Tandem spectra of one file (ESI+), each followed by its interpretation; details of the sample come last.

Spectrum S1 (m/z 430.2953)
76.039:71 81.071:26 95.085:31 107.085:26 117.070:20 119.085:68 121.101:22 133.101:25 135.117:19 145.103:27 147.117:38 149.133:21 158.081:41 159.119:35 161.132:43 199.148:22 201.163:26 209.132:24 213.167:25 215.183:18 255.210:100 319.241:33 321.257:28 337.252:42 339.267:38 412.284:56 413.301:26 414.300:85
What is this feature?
Ion formula C26H40NO4+; adduct and structure open. Class: Steroids and steroid derivatives. Retention 231 s.
Peak assignments: 412.284 = C26H38NO3+ (loss of H2O) | 339.267 = C24H35O+ (loss of C2H5NO3) | 337.252 = C24H33O+ (loss of C2H7NO3) | 321.257 = C24H33+ | 319.241 = C24H31+ | 255.210 = C19H27+ | 209.132 = C16H17+ | 201.163 = C15H21+ | 199.148 = C15H19+ | 161.132 = C12H17+ | 158.081 = C7H12NO3+ | 149.133 = C11H17+ | 147.117 = C11H15+ | 135.117 = C10H15+ | 133.101 = C10H13+ | 121.101 = C9H13+ | 119.085 = C9H11+ | 117.070 = C9H9+ | 107.085 = C8H11+ | 95.085 = C7H11+ | 81.071 = C6H9+ | 76.039 = C2H6NO2+

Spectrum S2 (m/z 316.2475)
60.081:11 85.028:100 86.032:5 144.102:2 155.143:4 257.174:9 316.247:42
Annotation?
[M+H]+ of CAR 10:0, C17H33NO4; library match, given at the level the spectrum supports. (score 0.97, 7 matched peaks). Retention 231 s.
Peak assignments: 316.247 = C17H34NO4+ (precursor) | 257.174 = C14H25O4+ (loss of C3H9N) | 155.143 = C10H19O+ | 144.102 = C7H14NO2+ | 85.028 = C4H5O2+ | 60.081 = C3H10N+

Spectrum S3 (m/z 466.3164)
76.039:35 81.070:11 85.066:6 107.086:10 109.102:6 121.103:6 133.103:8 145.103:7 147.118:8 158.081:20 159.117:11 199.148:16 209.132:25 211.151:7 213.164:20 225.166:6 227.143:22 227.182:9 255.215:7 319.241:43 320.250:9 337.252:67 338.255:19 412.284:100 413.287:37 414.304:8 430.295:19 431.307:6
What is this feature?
C26H43NO6, seen as [M+H]+. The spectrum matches glycocholic acid, CC(CCC(=O)NCC(=O)O)C1CCC2C3C(O)CC4CC(O)CCC4(C)C3CC(O)C12C (MSI level 2). Retention 232 s.
Peak assignments: 430.295 = C26H40NO4+ (loss of 2 H2O) | 412.284 = C26H38NO3+ (loss of 3 H2O) | 337.252 = C24H33O+ | 319.241 = C24H31+ | 227.143 = C16H19O+ | 213.164 = C16H21+ | 209.132 = C16H17+ | 199.148 = C15H19+ | 159.117 = C12H15+ | 158.081 = C7H12NO3+ from *C(C)CCC(=O)NCC(=O)O | 107.086 = C8H11+ | 85.066 = C5H9O+ | 81.070 = C6H9+ | 76.039 = C2H6NO2+

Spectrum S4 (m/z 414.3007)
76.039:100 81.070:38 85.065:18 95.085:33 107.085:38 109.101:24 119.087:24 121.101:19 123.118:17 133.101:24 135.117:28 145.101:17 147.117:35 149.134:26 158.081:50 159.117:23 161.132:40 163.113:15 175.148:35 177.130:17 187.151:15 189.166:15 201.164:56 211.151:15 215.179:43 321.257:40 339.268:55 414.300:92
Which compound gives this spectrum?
Ion formula C26H40NO3+; adduct and structure open. Class: Steroids and steroid derivatives. Retention 232 s.
Peak assignments: 414.300 = C26H40NO3+ (precursor) | 339.268 = C24H35O+ (loss of C2H5NO2) | 321.257 = C24H33+ (loss of C2H7NO3) | 215.179 = C16H23+ | 201.164 = C15H21+ | 175.148 = C13H19+ | 161.132 = C12H17+ | 159.117 = C12H15+ | 158.081 = C7H12NO3+ | 147.117 = C11H15+ | 145.101 = C11H13+ | 135.117 = C10H15+ | 133.101 = C10H13+ | 121.101 = C9H13+ | 109.101 = C8H13+ | 107.085 = C8H11+ | 95.085 = C7H11+ | 85.065 = C5H9O+ | 81.070 = C6H9+ | 76.039 = C2H6NO2+

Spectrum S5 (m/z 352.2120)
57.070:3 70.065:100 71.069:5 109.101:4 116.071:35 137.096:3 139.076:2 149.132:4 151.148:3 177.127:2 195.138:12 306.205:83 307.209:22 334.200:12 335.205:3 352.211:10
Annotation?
C19H30NO5+; most likely C19H29NO5 as [M+H]+. No structure assigned. Retention 233 s.
Peak assignments: 352.211 = C19H30NO5+ (precursor) | 334.200 = C19H28NO4+ (loss of H2O) | 306.205 = C18H28NO3+ (loss of CH2O2) | 195.138 = C12H19O2+ | 116.071 = C5H10NO2+ | 70.065 = C4H8N+

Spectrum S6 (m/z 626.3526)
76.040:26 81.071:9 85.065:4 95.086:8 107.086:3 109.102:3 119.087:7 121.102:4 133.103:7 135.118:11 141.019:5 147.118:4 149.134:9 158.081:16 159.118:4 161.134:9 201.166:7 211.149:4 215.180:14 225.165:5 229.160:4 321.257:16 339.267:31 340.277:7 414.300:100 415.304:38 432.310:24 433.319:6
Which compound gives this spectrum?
C32H52NO11+; most likely C32H51NO11 as [M+H]+. No structure assigned. Retention 234 s.
Chance of each structure for C32H51NO11 [M+H]+: Glycochenodeoxycholic acid 3-glucuronide, CC(CCC(=O)NCC(=O)O)C1CCC2C3C(O)CC4CC(OC5OC(C(=O)O)C(O)C(O)C5O)CCC4(C)C3CCC12C, p=0.17 | CC(CCC(=O)NCC(=O)O)C1CCC2C3CCC4CC(OC5OC(C(=O)O)C(O)C(O)C5O)CCC4(C)C3CC(O)C12C (in silico), p=0.12 | other, p=0.71
Peak assignments: 432.310 = C26H42NO4+ | 414.300 = C26H40NO3+ | 339.267 = C24H35O+ | 321.257 = C24H33+ | 225.165 = C17H21+ | 215.180 = C16H23+ | 158.081 = C7H12NO3+ | 141.019 = C6H5O4+ | 95.086 = C7H11+ | 81.071 = C6H9+ | 76.040 = C2H6NO2+

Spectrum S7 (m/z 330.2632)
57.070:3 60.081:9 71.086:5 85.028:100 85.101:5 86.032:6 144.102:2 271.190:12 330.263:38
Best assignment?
CAR 11:0, C18H35NO4, [M+H]+; acylcarnitine by its class-specific fragments. Retention 239 s.
Peak assignments: 330.263 = C18H36NO4+ (precursor) | 271.190 = C15H27O4+ (loss of C3H9N) | 85.101 = C6H13+ | 85.028 = C4H5O2+ | 71.086 = C5H11+ | 60.081 = C3H10N+

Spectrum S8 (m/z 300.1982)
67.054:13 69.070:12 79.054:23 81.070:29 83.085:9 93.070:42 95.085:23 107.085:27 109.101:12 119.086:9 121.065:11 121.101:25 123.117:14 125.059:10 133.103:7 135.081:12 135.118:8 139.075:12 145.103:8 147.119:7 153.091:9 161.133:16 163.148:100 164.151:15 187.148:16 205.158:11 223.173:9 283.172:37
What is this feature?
Ion formula C16H30NO2S+; adduct and structure open. Retention 240 s.
Peak assignments: 283.172 = C16H27O2S+ (loss of NH3) | 205.158 = C14H21O+ (loss of C2H9NOS) | 187.148 = C14H19+ | 163.148 = C12H19+ | 161.133 = C12H17+ | 153.091 = C9H13O2+ | 139.075 = C8H11O2+ | 135.081 = C9H11O+ | 125.059 = C7H9O2+ | 123.117 = C9H15+ | 121.101 = C9H13+ | 121.065 = C8H9O+ | 119.086 = C9H11+ | 109.101 = C8H13+ | 107.085 = C8H11+ | 95.085 = C7H11+ | 93.070 = C7H9+ | 83.085 = C6H11+ | 81.070 = C6H9+ | 79.054 = C6H7+ | 69.070 = C5H9+ | 67.054 = C5H7+

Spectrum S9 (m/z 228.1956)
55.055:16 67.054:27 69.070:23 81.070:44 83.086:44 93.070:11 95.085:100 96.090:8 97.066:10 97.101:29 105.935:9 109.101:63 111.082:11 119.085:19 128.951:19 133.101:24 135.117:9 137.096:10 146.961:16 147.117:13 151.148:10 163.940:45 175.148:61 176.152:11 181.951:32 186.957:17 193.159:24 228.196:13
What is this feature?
Ion formula C13H26NO2+; adduct and structure open. Retention 241 s.
Peak assignments: 228.196 = C13H26NO2+ (precursor) | 193.159 = C13H21O+ (loss of H2O + NH3) | 175.148 = C13H19+ (loss of 2 H2O + NH3) | 151.148 = C11H19+ (loss of C2H7NO2) | 147.117 = C11H15+ (loss of C2H11NO2) | 135.117 = C10H15+ (loss of C3H11NO2) | 133.101 = C10H13+ (loss of C3H13NO2) | 119.085 = C9H11+ | 109.101 = C8H13+ | 97.101 = C7H13+ | 97.066 = C6H9O+ | 95.085 = C7H11+ | 93.070 = C7H9+ | 83.086 = C6H11+ | 81.070 = C6H9+ | 69.070 = C5H9+ | 67.054 = C5H7+ | 55.055 = C4H7+

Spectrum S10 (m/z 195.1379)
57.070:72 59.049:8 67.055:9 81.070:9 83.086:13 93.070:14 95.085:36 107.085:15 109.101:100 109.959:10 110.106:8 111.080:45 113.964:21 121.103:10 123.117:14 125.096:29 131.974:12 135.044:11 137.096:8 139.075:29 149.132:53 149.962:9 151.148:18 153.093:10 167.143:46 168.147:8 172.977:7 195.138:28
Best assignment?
Ion formula C12H19O2+; adduct and structure open. Retention 243 s.
Peak assignments: 195.138 = C12H19O2+ (precursor) | 167.143 = C11H19O+ (loss of CO) | 151.148 = C11H19+ (loss of CO2) | 149.132 = C11H17+ (loss of CH2O2) | 139.075 = C8H11O2+ (loss of C4H8) | 137.096 = C9H13O+ (loss of C3H6O) | 125.096 = C8H13O+ (loss of C4H6O) | 123.117 = C9H15+ (loss of C3H4O2) | 111.080 = C7H11O+ (loss of C5H8O) | 109.101 = C8H13+ (loss of C4H6O2) | 107.085 = C8H11+ (loss of C4H8O2) | 95.085 = C7H11+ | 93.070 = C7H9+ | 83.086 = C6H11+ | 81.070 = C6H9+ | 67.055 = C5H7+ | 59.049 = C3H7O+ | 57.070 = C4H9+

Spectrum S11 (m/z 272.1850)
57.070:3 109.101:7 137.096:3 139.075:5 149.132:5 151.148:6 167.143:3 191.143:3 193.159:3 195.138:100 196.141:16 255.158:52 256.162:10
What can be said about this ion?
C14H26NO4+; most likely C14H22O4 as [M+NH4]+. No structure assigned. Retention 244 s.
Chance of each structure for C14H22O4 [M+NH4]+: CCC1(C(C)C)OC(=O)C(=C(C)OC(C)=O)C1C, p=0.17 | CC(C)(C)CC(C)(C)C1=CC(=O)OC1CC(=O)O, p=0.06 | CCC1(CC)OC(=O)C(=C(C)OC(C)=O)C1(C)C, p=0.05 | other, p=0.72
Peak assignments: 255.158 = C14H23O4+ (loss of NH3) | 195.138 = C12H19O2+ (loss of C2H7NO2) | 151.148 = C11H19+ | 149.132 = C11H17+ | 139.075 = C8H11O2+ | 109.101 = C8H13+

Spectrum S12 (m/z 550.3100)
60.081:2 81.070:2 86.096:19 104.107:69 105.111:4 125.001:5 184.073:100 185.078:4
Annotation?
Ion formula C26H49NO9P+; adduct and structure open. Retention 244 s.
Peak assignments: 184.073 = C5H15NO4P+ | 104.107 = C5H14NO+ | 86.096 = C5H12N+

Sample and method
Source: Homo sapiens
Acquired on: Q Exactive
Preparation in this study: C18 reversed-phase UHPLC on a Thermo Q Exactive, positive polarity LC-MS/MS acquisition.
Method: C18 RP-UHPLC, positive mode, Q Exactive
Material: blood plasma
Project: ONR HumanStudy
